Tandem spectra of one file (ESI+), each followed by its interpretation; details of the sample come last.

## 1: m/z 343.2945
BIG PEAKS (over 30%): 240.231 [C15H30NO+]
MID-SIZE PEAKS (10 to 30%): 198.127, 216.138, 241.235
SMALL PEAKS (up to 10%): 105.034, 130.065 [C9H8N+], 163.075, 207.029, 257.082, 285.039, 301.140
What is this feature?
The ion is C19H39N2O3+. Class: Carboxylic acids and derivatives. Estimated probability 0.99. RT = 8.4 min

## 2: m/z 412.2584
BIG PEAKS (over 30%): 198.127 [C14H16N+], 216.138 [C14H18NO+], 284.200 [C19H26NO+], 356.195 [C20H26N3O3+ (loss of C4H8)]
MID-SIZE PEAKS (10 to 30%): 217.141, 282.123 [C16H16N3O2+], 338.185 [C20H24N3O2+ (loss of C4H10O)]
SMALL PEAKS (up to 10%): 69.070 [C5H9+], 196.112 [C14H14N+], 197.115, 199.130, 210.127 [C15H16N+], 212.143, 230.153 [C15H20NO+], 266.190 [C19H24N+], 270.123, 285.203, 357.200
Which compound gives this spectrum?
Ion C24H34N3O3+, likely [M+H]+ of C24H33N3O3; structure open. Class: Carboxylic acids and derivatives. Estimated probability 0.99. RT = 8.4 min

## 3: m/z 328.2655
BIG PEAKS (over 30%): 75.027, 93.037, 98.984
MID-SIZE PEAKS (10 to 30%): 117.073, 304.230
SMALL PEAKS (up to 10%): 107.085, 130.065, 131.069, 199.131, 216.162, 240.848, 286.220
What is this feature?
Unassigned. RT = 8.4 min

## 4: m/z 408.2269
BIG PEAKS (over 30%): 194.096 [C14H12N+], 212.106 [C14H14NO+], 280.168 [C19H22NO+], 322.154 [C19H20N3O2+ (loss of C5H10O)]
MID-SIZE PEAKS (10 to 30%): 69.070 [C5H9+], 195.103 [C11H15O3+], 213.110, 262.158 [C19H20N+], 323.157, 334.154 [C20H20N3O2+ (loss of C4H10O)], 352.164 [C20H22N3O3+ (loss of C4H8)]
SMALL PEAKS (up to 10%): 181.089, 196.111 [C14H14N+], 197.120, 226.122, 263.165 [C16H23O3+], 269.115, 281.174
Which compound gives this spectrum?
Ion C24H30N3O3+, likely [M+H]+ of C24H29N3O3; structure open. Estimated probability 0.99. RT = 8.5 min

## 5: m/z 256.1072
BIG PEAKS (over 30%): 256.107 [C14H14N3O2+ precursor]
MID-SIZE PEAKS (10 to 30%): 157.076 [C10H9N2+ (loss of C4H5NO2)], 163.075 [C10H11O2+ (loss of C4H3N3)], 185.070 [C11H9N2O+ (loss of C3H5NO)], 227.100
SMALL PEAKS (up to 10%): 59.050 [C3H7O+], 105.034 [C7H5O+], 130.065 [C9H8N+], 156.063, 158.080, 183.091 [C12H11N2+ (loss of C2H3NO2)], 185.107 [C12H13N2+ (loss of C2HNO2)], 195.092 [C13H11N2+ (loss of CH3NO2)], 211.050 [C12H7N2O2+ (loss of C2H7N)], 211.086 [C13H11N2O+ (loss of CH3NO)], 228.112 [C13H14N3O+ (loss of CO)], 238.096 [C14H12N3O+ (loss of H2O)], 239.081 [C14H11N2O2+ (loss of NH3)]
Identity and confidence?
The ion is C14H14N3O2+. Estimated probability 1.00. RT = 8.6 min

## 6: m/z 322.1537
BIG PEAKS (over 30%): 254.091 [C14H12N3O2+ (loss of C5H8)], 266.092 [C15H12N3O2+ (loss of C4H8)]
MID-SIZE PEAKS (10 to 30%): 69.070 [C5H9+], 226.097 [C13H12N3O+ (loss of C6H8O)], 253.084 [C14H11N3O2+•]
SMALL PEAKS (up to 10%): 155.060 [C10H7N2+], 157.075, 185.071, 227.101, 236.081, 238.097 [C14H12N3O+ (loss of C5H8O)], 255.095, 267.095, 281.116, 322.154 [C19H20N3O2+ precursor]
What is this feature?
The ion is C19H20N3O2+. Class: Indoles and derivatives. Estimated probability 1.00. RT = 8.6 min

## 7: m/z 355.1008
BIG PEAKS (over 30%): 207.028 [C10H7O5+]
MID-SIZE PEAKS (10 to 30%): 113.060 [C6H9O2+], 161.096 [C11H13O+], 249.184
SMALL PEAKS (up to 10%): 67.055, 69.070 [C5H9+], 103.075 [C5H11O2+], 125.888, 131.070 [C6H11O3+], 176.119, 177.091 [C11H13O2+], 189.017, 192.901, 192.996, 277.837, 278.937, 308.898
Which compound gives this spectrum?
Ion C16H19O9+, likely [M+H]+ of C16H18O9; structure open. Estimated probability 0.91. RT = 8.7 min

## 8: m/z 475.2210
BIG PEAKS (over 30%): 117.070 [C9H9+], 135.044 [C8H7O2+]
MID-SIZE PEAKS (10 to 30%): 134.096 [C9H12N+], 194.117 [C11H16NO2+], 254.117 [C16H16NO2+]
SMALL PEAKS (up to 10%): 91.054 [C7H7+], 105.051, 116.955, 148.807, 149.060, 177.091 [C11H13O2+], 199.976, 262.159 [C19H20N+], 280.170 [C19H22NO+], 293.909, 333.264, 353.724, 470.438
Best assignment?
Ion C28H31N2O5+, likely [M+H]+ of C28H30N2O5; structure open. Class: Carboxylic acids and derivatives. Estimated probability 0.94. RT = 8.7 min

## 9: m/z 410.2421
BIG PEAKS (over 30%): 196.112 [C14H14N+], 214.122 [C14H16NO+], 270.123 [C15H16N3O2+], 282.184 [C19H24NO+], 324.169 [C19H22N3O2+ (loss of C5H10O)]
MID-SIZE PEAKS (10 to 30%): 69.070 [C5H9+], 197.115, 210.127 [C15H16N+], 264.173 [C19H22N+], 268.108 [C15H14N3O2+], 336.168, 338.186 [C20H24N3O2+ (loss of C4H8O)], 354.179, 392.233 [C24H30N3O2+ (loss of H2O)]
SMALL PEAKS (up to 10%): 198.128 [C14H16N+], 265.178, 283.188, 325.172
Which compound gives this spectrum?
Ion C24H32N3O3+, likely [M+H]+ of C24H31N3O3; structure open. Estimated probability 0.99. RT = 8.7 min

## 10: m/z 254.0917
BIG PEAKS (over 30%): 155.060 [C10H7N2+ (loss of C4H5NO2)], 226.097 [C13H12N3O+ (loss of CO)], 254.092 [C14H12N3O2+ precursor]
MID-SIZE PEAKS (10 to 30%): 157.076 [C10H9N2+ (loss of C4H3NO2)], 185.070 [C11H9N2O+ (loss of C3H3NO)]
SMALL PEAKS (up to 10%): 105.034, 130.065, 156.064, 183.091, 198.102, 209.070 [C13H9N2O+ (loss of CH3NO)], 227.100, 236.081 [C14H10N3O+ (loss of H2O)], 237.065 [C14H9N2O2+ (loss of NH3)]
Annotation?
The ion is C14H12N3O2+. Estimated probability 1.00. RT = 8.8 min

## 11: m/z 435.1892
BIG PEAKS (over 30%): 117.070 [C9H9+], 214.085 [C13H12NO2+]
MID-SIZE PEAKS (10 to 30%): 95.013 [C5H3O2+], 134.096 [C9H12N+], 194.117 [C11H16NO2+], 215.089
SMALL PEAKS (up to 10%): 91.054 [C7H7+], 105.034, 114.091, 120.081, 146.060, 152.107, 157.084, 171.080 [C12H11O+], 177.091 [C11H13O2+]
Which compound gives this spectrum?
The ion is C25H27N2O5+. Class: Carboxylic acids and derivatives. Estimated probability 1.00. RT = 8.8 min

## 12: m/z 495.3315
BIG PEAKS (over 30%): 196.111 [C14H14N+], 264.174 [C19H22N+], 332.235 [C24H30N+], 336.168, 354.179 [C20H24N3O3+], 422.243 [C25H32N3O3+ (loss of C4H11N)]
MID-SIZE PEAKS (10 to 30%): 265.178, 270.123 [C15H16N3O2+], 276.174 [C20H22N+], 337.173, 338.185 [C20H24N3O2+], 350.245 [C19H32N3O3+], 404.232, 423.244
SMALL PEAKS (up to 10%): 210.127 [C15H16N+], 282.185 [C19H24NO+], 295.193, 355.184
Identity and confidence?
Ion C29H43N4O3+, likely [M+NH4]+ of C29H39N3O3; structure open. Estimated probability 0.99. RT = 8.8 min

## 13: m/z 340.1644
BIG PEAKS (over 30%): 254.092 [C14H12N3O2+ (loss of C5H10O)], 268.108 [C15H14N3O2+ (loss of C4H8O)], 322.154 [C19H20N3O2+ (loss of H2O)]
MID-SIZE PEAKS (10 to 30%): 69.071 [C5H9+], 266.093 [C15H12N3O2+ (loss of C4H10O)], 267.122, 299.113, 340.166 [C19H22N3O3+ precursor]
SMALL PEAKS (up to 10%): 52.999, 71.041, 71.045, 71.050 [C4H7O+], 72.979, 142.123 [C8H16NO+], 149.058, 176.216, 306.271
Which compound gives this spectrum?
Best ion formula, uncertain: C19H22N3O3+. Estimated probability 0.83. RT = 8.9 min

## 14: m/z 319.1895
BIG PEAKS (over 30%): 235.132 [C14H19O3+ (loss of C5H8O)], 245.117 [C15H17O3+ (loss of C4H10O)]
MID-SIZE PEAKS (10 to 30%): 165.054 [C9H9O3+], 175.039 [C10H7O3+], 177.054 [C10H9O3+], 189.054 [C11H9O3+], 217.122 [C14H17O2+], 227.106, 246.121, 263.127 [C15H19O4+ (loss of C4H8)]
SMALL PEAKS (up to 10%): 69.070 [C5H9+], 151.039 [C8H7O3+], 161.059 [C10H9O2+], 175.075 [C11H11O2+], 179.034 [C9H7O4+], 201.091 [C13H13O2+], 223.123, 301.179 [C19H25O3+ (loss of H2O)]
What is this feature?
The ion is C19H27O4+. Estimated probability 1.00. RT = 8.9 min

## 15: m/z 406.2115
BIG PEAKS (over 30%): 266.092 [C15H12N3O2+], 320.138 [C19H18N3O2+ (loss of C5H10O)], 334.153 [C20H20N3O2+ (loss of C4H8O)]
MID-SIZE PEAKS (10 to 30%): 69.070 [C5H9+], 267.095, 278.092 [C16H12N3O2+], 337.140 [C19H19N3O3+•], 338.148 [C19H20N3O3+ (loss of C5H8)], 350.148 [C20H20N3O3+ (loss of C4H8)]
SMALL PEAKS (up to 10%): 259.133 [C16H19O3+], 279.097, 292.143 [C18H18N3O+], 302.129 [C19H16N3O+], 319.129, 321.143, 332.137 [C20H18N3O2+ (loss of C4H10O)], 333.134, 335.155
Identity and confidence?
Ion C24H28N3O3+, likely [M+H]+ of C24H27N3O3; structure open. Class: Indoles and derivatives. Estimated probability 0.97. RT = 9.0 min.
Structure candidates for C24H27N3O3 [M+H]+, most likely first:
- 0.08 C=CC(C)(C)c1[nH]c2ccc(CC3OC3(C)C)cc2c1C=c1[nH]c(=O)c(=C)[nH]c1=O
- 0.04 C=CC(C)(C)c1[nH]c2ccc(CC(O)C(=C)C)cc2c1C=c1[nH]c(=O)c(=C)[nH]c1=O (in silico)
- 0.88 something else

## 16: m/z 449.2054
BIG PEAKS (over 30%): 109.028 [C6H5O2+], 228.101 [C14H14NO2+]
MID-SIZE PEAKS (10 to 30%): 117.070 [C9H9+], 134.096 [C9H12N+], 194.117 [C11H16NO2+]
SMALL PEAKS (up to 10%): 91.054, 177.090 [C11H13O2+], 229.105
What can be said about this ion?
Ion C26H29N2O5+, likely [M+H]+ of C26H28N2O5; structure open. Class: Carboxylic acids and derivatives. Estimated probability 0.98. RT = 9.0 min.
Structure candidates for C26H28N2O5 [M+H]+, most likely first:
- 0.17 CC(=O)OCC(Cc1ccccc1)NC(=O)C(Cc1ccccc1)NC(=O)c1ccoc1C (in silico)
- 0.83 something else

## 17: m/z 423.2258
BIG PEAKS (over 30%): 83.050 [C5H7O+], 117.070 [C9H9+], 120.081 [C8H10N+], 134.096 [C9H12N+], 194.117 [C11H16NO2+], 202.122 [C13H16NO+], 266.091, 334.154
MID-SIZE PEAKS (10 to 30%): 91.054 [C7H7+], 177.091 [C11H13O2+], 320.138, 338.148
SMALL PEAKS (up to 10%): 55.055 [C4H7+], 121.084, 267.095, 332.139, 335.158, 350.148
What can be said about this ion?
Ion C25H31N2O4+, likely [M+H]+ of C25H30N2O4; structure open. Class: Carboxylic acids and derivatives. Estimated probability 0.98. RT = 9.0 min

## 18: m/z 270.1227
BIG PEAKS (over 30%): 143.073 [C10H9N+•], 171.091 [C11H11N2+ (loss of C4H5NO2)], 270.123 [C15H16N3O2+ precursor]
MID-SIZE PEAKS (10 to 30%): 170.084 [C11H10N2+•], 199.086 [C12H11N2O+ (loss of C3H5NO)]
SMALL PEAKS (up to 10%): 57.071, 80.008, 81.070, 92.985, 107.085, 109.065, 121.101, 130.065, 135.117, 144.080, 230.211
Which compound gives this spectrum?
The ion is C15H16N3O2+. Estimated probability 0.99. RT = 9.0 min

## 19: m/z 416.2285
BIG PEAKS (over 30%): 119.049 [C8H7O+], 152.107 [C9H14NO+], 416.230 [C24H31N3NaO2+ precursor]
MID-SIZE PEAKS (10 to 30%): 117.070 [C9H9+], 238.122 [C16H16NO+]
SMALL PEAKS (up to 10%): 72.919, 91.054 [C7H7+], 119.085 [C9H11+], 136.817, 147.076, 253.281
Identity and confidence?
Ion C24H31N3NaO2+, likely [M+Na]+ of C24H31N3O2; structure open. This ion alone may not settle the call. Estimated probability 0.92. RT = 9.0 min

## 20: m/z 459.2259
BIG PEAKS (over 30%): 117.070 [C9H9+], 119.049 [C8H7O+]
MID-SIZE PEAKS (10 to 30%): 134.096 [C9H12N+], 194.117 [C11H16NO2+]
SMALL PEAKS (up to 10%): 91.055 [C7H7+], 120.044, 120.052, 120.081, 177.091 [C11H13O2+], 238.122 [C16H16NO+]
What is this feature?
The ion is C28H31N2O4+. Class: Carboxylic acids and derivatives. Estimated probability 1.00. RT = 9.1 min

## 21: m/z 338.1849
BIG PEAKS (over 30%): 211.135 [C15H17N+•], 270.123 [C15H16N3O2+ (loss of C5H8)], 282.123 [C16H16N3O2+ (loss of C4H8)], 338.184 [C20H24N3O2+ precursor]
MID-SIZE PEAKS (10 to 30%): 69.070 [C5H9+], 171.092 [C11H11N2+], 198.128 [C14H16N+], 210.127 [C15H16N+], 212.142 [C15H18N+]
SMALL PEAKS (up to 10%): 81.070, 107.148, 109.102, 115.051, 152.075, 170.084, 222.126, 271.127
Which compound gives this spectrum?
Best ion formula, uncertain: C20H24N3O2+. Estimated probability 0.82. RT = 9.1 min

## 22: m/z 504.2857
BIG PEAKS (over 30%): 117.070 [C9H9+], 119.049 [C8H7O+], 194.117 [C11H16NO2+]
MID-SIZE PEAKS (10 to 30%): 60.082 [C3H10N+], 134.096 [C9H12N+], 177.090 [C11H13O2+], 238.122 [C16H16NO+]
SMALL PEAKS (up to 10%): 59.061 [C2H7N2+], 91.055, 120.052
Best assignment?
The ion is C30H38N3O4+. Estimated probability 0.97. RT = 9.2 min

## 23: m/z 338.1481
BIG PEAKS (over 30%): 266.092 [C15H12N3O2+ (loss of C4H8O)], 320.138 [C19H18N3O2+ (loss of H2O)], 338.149 [C19H20N3O3+ precursor]
MID-SIZE PEAKS (10 to 30%): 211.135 [C15H17N+•], 238.097 [C14H12N3O+], 267.095
SMALL PEAKS (up to 10%): 69.070 [C5H9+], 210.128, 212.142 [C15H18N+], 239.118 [C15H15N2O+ (loss of C4H5NO2)], 249.102 [C16H13N2O+ (loss of C3H7NO2)], 254.093, 270.125 [C15H16N3O2+ (loss of C4H4O)], 278.093 [C16H12N3O2+ (loss of C3H8O)], 282.125, 292.145 [C18H18N3O+ (loss of CH2O2)], 302.128, 321.143
What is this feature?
The ion is C19H20N3O3+. Possibly formed in the source. Estimated probability 1.00. RT = 9.2 min

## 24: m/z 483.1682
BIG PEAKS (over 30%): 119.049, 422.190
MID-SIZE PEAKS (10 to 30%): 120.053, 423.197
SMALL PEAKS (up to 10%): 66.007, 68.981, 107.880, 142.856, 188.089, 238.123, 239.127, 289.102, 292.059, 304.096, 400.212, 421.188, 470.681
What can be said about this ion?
No annotation. RT = 9.2 min

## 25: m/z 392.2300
BIG PEAKS (over 30%): 256.107 [C14H14N3O2+], 268.107 [C15H14N3O2+], 324.169 [C19H22N3O2+ (loss of C5H8)], 336.169 [C20H22N3O2+ (loss of C4H8)], 376.258
MID-SIZE PEAKS (10 to 30%): 69.070 [C5H9+], 255.100 [C14H13N3O2+•], 257.110, 323.161 [C19H21N3O2+•]
SMALL PEAKS (up to 10%): 149.023, 240.113, 269.111, 293.129 [C18H17N2O2+ (loss of C6H13N)], 308.138 [C18H18N3O2+ (loss of C6H12)], 322.154, 325.173, 337.172
Best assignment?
Ion C24H30N3O2+, likely [M+H]+ of C24H29N3O2; structure open. Class: Carboxylic acids and derivatives. Estimated probability 0.99. RT = 9.2 min.
Structure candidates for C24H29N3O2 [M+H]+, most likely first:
- 0.10 isoechinulin A, C=CC(C)(C)c1[nH]c2ccc(CC=C(C)C)cc2c1C=C1NC(=O)C(C)NC1=O
- 0.04 Neoechinulin D, C=CC(C)(C)c1[nH]c2cc(CC=C(C)C)ccc2c1C=C1N=C(O)C(C)N=C1O
- 0.86 something else

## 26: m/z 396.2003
BIG PEAKS (over 30%): 198.127 [C14H16N+], 199.130, 259.132 [C16H19O3+], 267.193, 333.131 [C18H21O6+ (loss of C2H9NO)], 351.142 [C18H23O7+ (loss of C2H7N)]
MID-SIZE PEAKS (10 to 30%): 130.065, 215.142 [C15H19O+], 217.086 [C13H13O3+], 231.137 [C15H19O2+], 241.122, 243.137 [C16H19O2+], 261.148 [C16H21O3+], 270.123, 271.127, 287.127 [C17H19O4+], 339.188, 378.265
What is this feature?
The ion is C20H30NO7+. Estimated probability 0.97. RT = 9.2 min

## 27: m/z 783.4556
BIG PEAKS (over 30%): 256.107 [C14H14N3O2+], 268.107, 324.168, 336.169
MID-SIZE PEAKS (10 to 30%): 69.070 [C5H9+], 323.161 [C17H19N6O+]
SMALL PEAKS (up to 10%): 255.099 [C12H11N6O+], 257.111, 266.092, 269.111, 322.153, 325.172, 337.174
Best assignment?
The ion is C48H59N6O4+. Estimated probability 0.98. RT = 9.3 min.
Structure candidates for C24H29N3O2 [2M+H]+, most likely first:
- 0.18 Neoechinulin D, C=CC(C)(C)c1[nH]c2cc(CC=C(C)C)ccc2c1C=C1N=C(O)C(C)N=C1O
- 0.14 isoechinulin A, C=CC(C)(C)c1[nH]c2ccc(CC=C(C)C)cc2c1C=C1NC(=O)C(C)NC1=O
- 0.03 variecolorin G, C=CC(C)(C)c1[nH]c2c(CC=C(C)C)cccc2c1C=C1N=C(O)C(C)N=C1O
- 0.65 something else

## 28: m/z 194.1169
BIG PEAKS (over 30%): 91.054 [C7H7+], 117.070 [C9H9+ (loss of C2H7NO2)]
MID-SIZE PEAKS (10 to 30%): 89.060, 134.096 [C9H12N+ (loss of C2H4O2)]
SMALL PEAKS (up to 10%): 51.941, 90.019, 115.842
Which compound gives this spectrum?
Ion C11H16NO2+, likely [M+H]+ of C11H15NO2; structure open. Estimated probability 0.93. RT = 9.3 min.
Structure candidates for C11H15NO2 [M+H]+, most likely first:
- 0.14 (2-amino-3-phenylpropyl) acetate, CC(=O)OCC(N)Cc1ccccc1 (in silico)
- 0.86 something else

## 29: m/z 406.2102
BIG PEAKS (over 30%): 266.091 [C15H12N3O2+], 320.138 [C19H18N3O2+ (loss of C5H10O)], 334.153 [C20H20N3O2+ (loss of C4H8O)]
MID-SIZE PEAKS (10 to 30%): 267.095, 278.092 [C16H12N3O2+], 338.148 [C19H20N3O3+ (loss of C5H8)], 350.147
SMALL PEAKS (up to 10%): 69.071 [C5H9+], 249.101, 279.097, 279.197, 292.144 [C18H18N3O+], 319.130, 321.141, 322.153, 332.140 [C20H18N3O2+ (loss of C4H10O)], 335.155, 337.141
Identity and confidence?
Ion C24H28N3O3+, likely [M+H]+ of C24H27N3O3; structure open. Class: Indoles and derivatives. Estimated probability 0.99. RT = 9.3 min.
Structure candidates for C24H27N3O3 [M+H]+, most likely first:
- 0.08 C=CC(C)(C)c1[nH]c2ccc(CC3OC3(C)C)cc2c1C=c1[nH]c(=O)c(=C)[nH]c1=O
- 0.04 C=CC(C)(C)c1[nH]c2ccc(CC(O)C(=C)C)cc2c1C=c1[nH]c(=O)c(=C)[nH]c1=O (in silico)
- 0.88 something else

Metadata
Listed for the study as a whole: Bacteria, Fungi
Instrument: Q Exactive Plus
Material: building material coupon swab
Setting: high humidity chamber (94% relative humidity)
Data set: Microbial and metabolic succession on common building materials under high humidity conditions
Keywords: metabolomics, built environment
Repository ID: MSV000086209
